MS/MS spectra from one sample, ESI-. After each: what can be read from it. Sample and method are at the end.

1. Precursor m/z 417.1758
pico 59.014 intens. 100 [C2H3O2-], pico 71.040 intens. 22, pico 87.009 intens. 30 [C3H3O3-], pico 99.044 intens. 23 [C5H7O2-], pico 231.947 intens. 18
ID: Ion formula C19H29O10-; adduct and structure open. Retention 1.7 min. CE 30.

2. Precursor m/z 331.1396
pico 59.014 intens. 100 [C2H3O2-], pico 87.009 intens. 17 [C3H3O3-], pico 113.061 intens. 15 [C6H9O2-], pico 129.055 intens. 9 [C6H9O3-], pico 243.002 intens. 10, pico 270.872 intens. 11, pico 271.120 intens. 28
ID: Ion formula C15H23O8-; adduct and structure open. Retention 1.6 min. CE 30.

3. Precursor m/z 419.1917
pico 57.034 intens. 26 [C3H5O-], pico 59.014 intens. 100 [C2H3O2-], pico 87.009 intens. 29 [C3H3O3-], pico 97.066 intens. 26 [C6H9O-], pico 113.061 intens. 25 [C6H9O2-], pico 170.152 intens. 16, pico 280.175 intens. 17, pico 419.191 intens. 19 [C19H31O10- (precursor)]
ID: Ion formula C19H31O10-; adduct and structure open. Retention 1.2 min. CE 30.

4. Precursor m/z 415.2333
pico 59.014 intens. 100 [C2H3O2-], pico 87.008 intens. 12 [C3H3O3-], pico 130.850 intens. 8, pico 415.231 intens. 10 [C21H35O8- (precursor)]
ID: Ion formula C21H35O8-; adduct and structure open. Retention 1.1 min. CE 30.

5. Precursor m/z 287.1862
pico 57.035 intens. 10 [C3H5O-], pico 59.014 intens. 100 [C2H3O2-], pico 84.899 intens. 9, pico 87.009 intens. 17 [C3H3O3-], pico 93.130 intens. 9, pico 163.972 intens. 10, pico 287.188 intens. 11 [C15H27O5- (precursor)]
ID: Ion formula C15H27O5-; adduct and structure open. Retention 1.7 min. CE 30.

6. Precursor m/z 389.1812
pico 59.014 intens. 100 [C2H3O2-], pico 71.931 intens. 11, pico 87.008 intens. 14 [C3H3O3-], pico 310.125 intens. 13
ID: Ion formula C18H29O9-; adduct and structure open. Retention 1.5 min. CE 30.

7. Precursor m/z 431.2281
pico 57.035 intens. 36 [C3H5O-], pico 59.014 intens. 100 [C2H3O2-], pico 61.989 intens. 29, pico 87.009 intens. 34 [C3H3O3-], pico 99.046 intens. 26 [C5H7O2-], pico 257.960 intens. 26, pico 417.695 intens. 27
ID: Ion formula C21H35O9-; adduct and structure open. Retention 1.5 min. CE 30.

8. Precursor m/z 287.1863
pico 57.035 intens. 13 [C3H5O-], pico 59.014 intens. 100 [C2H3O2-], pico 83.907 intens. 8, pico 87.009 intens. 18 [C3H3O3-], pico 97.066 intens. 9 [C6H9O-], pico 104.095 intens. 8, pico 115.076 intens. 12 [C6H11O2-], pico 129.092 intens. 84 [C7H13O2-], pico 182.211 intens. 9, pico 197.082 intens. 10
ID: Best ion formula, uncertain: C15H27O5-. Retention 1.2 min. CE 30.

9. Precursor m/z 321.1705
pico 59.014 intens. 35 [C2H3O2-], pico 99.008 intens. 100 [C4H3O3-], pico 113.061 intens. 23 [C6H9O2-], pico 113.912 intens. 16, pico 188.935 intens. 13, pico 221.155 intens. 65 [C14H21O2-], pico 271.976 intens. 14
ID: Ion formula C18H25O5-; adduct and structure open. Retention 1.2 min. CE 30.

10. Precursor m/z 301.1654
pico 57.035 intens. 20 [C3H5O-], pico 59.014 intens. 100 [C2H3O2-], pico 87.009 intens. 17 [C3H3O3-], pico 99.045 intens. 17 [C5H7O2-], pico 113.061 intens. 17 [C6H9O2-]
ID: Ion formula C15H25O6-; adduct and structure open. Retention 1.7 min. CE 30.

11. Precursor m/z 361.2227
pico 59.014 intens. 100 [C2H3O2-], pico 71.024 intens. 21, pico 270.800 intens. 17
ID: Ion formula C18H33O7-; adduct and structure open. Retention 1.7 min. CE 30.

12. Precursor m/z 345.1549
pico 57.035 intens. 18 [C3H5O-], pico 59.014 intens. 100 [C2H3O2-], pico 71.014 intens. 16 [C3H3O2-], pico 86.001 intens. 15, pico 87.009 intens. 39 [C3H3O3-], pico 95.050 intens. 16 [C6H7O-], pico 111.074 intens. 12, pico 113.061 intens. 16 [C6H9O2-], pico 159.066 intens. 15 [C7H11O4-], pico 345.157 intens. 35 [C16H25O8- (precursor)]
ID: Ion formula C16H25O8-; adduct and structure open. Retention 1.1 min. CE 30.

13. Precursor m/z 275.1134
pico 59.014 intens. 100 [C2H3O2-], pico 87.009 intens. 58 [C3H3O3-], pico 99.045 intens. 48 [C5H7O2-], pico 143.071 intens. 49 [C7H11O3-], pico 164.172 intens. 38
ID: Ion formula C12H19O7-; adduct and structure open. Retention 1.6 min. CE 30.

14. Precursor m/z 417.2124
pico 59.014 intens. 100 [C2H3O2-], pico 87.009 intens. 17 [C3H3O3-], pico 113.061 intens. 13 [C6H9O2-], pico 197.047 intens. 11, pico 207.852 intens. 11, pico 212.961 intens. 12, pico 371.299 intens. 11
ID: Ion formula C20H33O9-; adduct and structure open. Retention 1.2 min. CE 30.

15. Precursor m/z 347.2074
pico 57.035 intens. 16 [C3H5O-], pico 59.014 intens. 100 [C2H3O2-], pico 81.967 intens. 10, pico 84.920 intens. 9, pico 87.009 intens. 14 [C3H3O3-], pico 99.045 intens. 10 [C5H7O2-], pico 113.060 intens. 21 [C6H9O2-], pico 127.075 intens. 10, pico 129.092 intens. 72 [C7H13O2-], pico 287.113 intens. 16, pico 287.186 intens. 23 [C15H27O5- (C2H4O2 lost)], pico 323.023 intens. 10
ID: Ion formula C17H31O7-; adduct and structure open. Retention 1.2 min. CE 30.

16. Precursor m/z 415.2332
pico 59.014 intens. 100 [C2H3O2-], pico 87.009 intens. 22 [C3H3O3-], pico 121.031 intens. 24, pico 143.072 intens. 26 [C7H11O3-], pico 171.140 intens. 22, pico 383.062 intens. 18, pico 415.237 intens. 21 [C21H35O8- (precursor)]
ID: Ion formula C21H35O8-; adduct and structure open. Retention 1.7 min. CE 30.

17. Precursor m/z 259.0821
pico 59.014 intens. 62 [C2H3O2-], pico 87.009 intens. 100 [C3H3O3-], pico 113.061 intens. 21 [C6H9O2-], pico 127.041 intens. 18 [C6H7O3-], pico 143.072 intens. 23 [C7H11O3-], pico 224.037 intens. 17, pico 243.020 intens. 17, pico 259.085 intens. 24 [C11H15O7- (precursor)]
ID: Ion formula C11H15O7-; adduct and structure open. Retention 1.3 min. CE 30.

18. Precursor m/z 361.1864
pico 59.014 intens. 100 [C2H3O2-], pico 172.856 intens. 16, pico 186.955 intens. 18, pico 278.114 intens. 16
ID: Ion formula C17H29O8-; adduct and structure open. Retention 1.6 min. CE 30.

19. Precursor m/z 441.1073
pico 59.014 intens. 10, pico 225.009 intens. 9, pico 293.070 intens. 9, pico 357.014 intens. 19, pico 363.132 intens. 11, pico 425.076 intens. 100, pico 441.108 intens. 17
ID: Unassigned. Retention 1.6 min. CE 30.

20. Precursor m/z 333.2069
pico 57.035 intens. 19 [C3H5O-], pico 59.014 intens. 100 [C2H3O2-], pico 87.009 intens. 35 [C3H3O3-], pico 95.050 intens. 20 [C6H7O-], pico 97.066 intens. 14 [C6H9O-], pico 113.061 intens. 27 [C6H9O2-], pico 118.989 intens. 9, pico 143.071 intens. 16 [C7H11O3-], pico 162.202 intens. 9, pico 202.890 intens. 8
ID: Ion formula C20H29O4-; adduct and structure open. Retention 1.2 min. CE 30.

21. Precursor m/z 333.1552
pico 57.035 intens. 12 [C3H5O-], pico 59.014 intens. 100 [C2H3O2-], pico 65.031 intens. 9, pico 87.009 intens. 25 [C3H3O3-], pico 95.050 intens. 13 [C6H7O-], pico 97.066 intens. 12 [C6H9O-], pico 103.897 intens. 8, pico 113.061 intens. 25 [C6H9O2-], pico 137.038 intens. 9, pico 143.072 intens. 9 [C7H11O3-], pico 233.153 intens. 9, pico 333.152 intens. 17 [C15H25O8- (precursor)]
ID: Ion formula C15H25O8-; adduct and structure open. Retention 1.2 min. CE 30.

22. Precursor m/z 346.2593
pico 59.014 intens. 100 [C2H3O2-], pico 81.084 intens. 16, pico 246.028 intens. 17, pico 286.240 intens. 25 [C16H32NO3- (C2H4O2 lost)]
ID: Ion formula C18H36NO5-; adduct and structure open. Retention 1.4 min. CE 30.

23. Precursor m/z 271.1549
pico 59.014 intens. 88 [C2H3O2-], pico 61.015 intens. 71, pico 87.009 intens. 100 [C3H3O3-], pico 162.889 intens. 81, pico 271.155 intens. 76 [C14H23O5- (precursor)]
ID: Ion formula C14H23O5-; adduct and structure open. Retention 1.6 min. CE 30.

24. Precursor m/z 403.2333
pico 59.014 intens. 100 [C2H3O2-], pico 83.102 intens. 22, pico 323.139 intens. 21
ID: Ion formula C20H35O8-; adduct and structure open. Retention 1.7 min. CE 30.

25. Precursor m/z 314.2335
pico 59.014 intens. 100 [C2H3O2-]
ID: Ion formula C17H32NO4-; adduct and structure open. Retention 1.8 min. CE 30.

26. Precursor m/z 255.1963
pico 57.035 intens. 4 [C3H5O-], pico 87.009 intens. 8 [C3H3O3-], pico 167.071 intens. 4, pico 173.046 intens. 7, pico 211.134 intens. 4 [C12H19O3- (C3H8 lost)], pico 255.197 intens. 100 [C15H27O3- (precursor)]
ID: Ion formula C15H27O3-; adduct and structure open. Retention 1.5 min. CE 30.

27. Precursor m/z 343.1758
pico 52.939 intens. 31, pico 59.014 intens. 100 [C2H3O2-], pico 87.009 intens. 55 [C3H3O3-]
ID: Ion formula C17H27O7-; adduct and structure open. Retention 1.1 min. CE 30.

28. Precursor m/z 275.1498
pico 59.014 intens. 100 [C2H3O2-], pico 67.088 intens. 24, pico 143.071 intens. 30 [C7H11O3-], pico 177.152 intens. 29, pico 275.150 intens. 63 [C13H23O6- (precursor)]
ID: Ion formula C13H23O6-; adduct and structure open. Retention 1.6 min. CE 30.

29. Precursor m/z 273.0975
pico 50.073 intens. 15, pico 57.035 intens. 24 [C3H5O-], pico 59.014 intens. 100 [C2H3O2-], pico 80.919 intens. 15, pico 87.009 intens. 20 [C3H3O3-], pico 99.046 intens. 14 [C5H7O2-], pico 127.039 intens. 14 [C6H7O3-], pico 213.077 intens. 58 [C10H13O5- (C2H4O2 lost)], pico 234.206 intens. 14, pico 273.099 intens. 33 [C12H17O7- (precursor)]
ID: Ion formula C12H17O7-; adduct and structure open. Retention 1.2 min. CE 30.

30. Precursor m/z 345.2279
pico 59.014 intens. 100 [C2H3O2-], pico 67.052 intens. 18, pico 87.009 intens. 33 [C3H3O3-], pico 132.852 intens. 16, pico 135.169 intens. 14, pico 152.931 intens. 15
ID: Ion formula C18H33O6-; adduct and structure open. Retention 1.4 min. CE 30.

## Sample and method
Sample origin: Caenorhabditis elegans
Mass spectrometer: Thermo Orbitrap ID-X Tribrid
This injection: time: day 1 adult; method: negative mode lipidomics, C18; material: whole worms (day 1 adults); genotype: wild type; medium: NGM plates with OP50, 51 mM NaCl; chromatography: Reversed phase; Thermo Accucore Vanquish C18+ UHPLC (100 x 2.1mm, 1.5um)
Data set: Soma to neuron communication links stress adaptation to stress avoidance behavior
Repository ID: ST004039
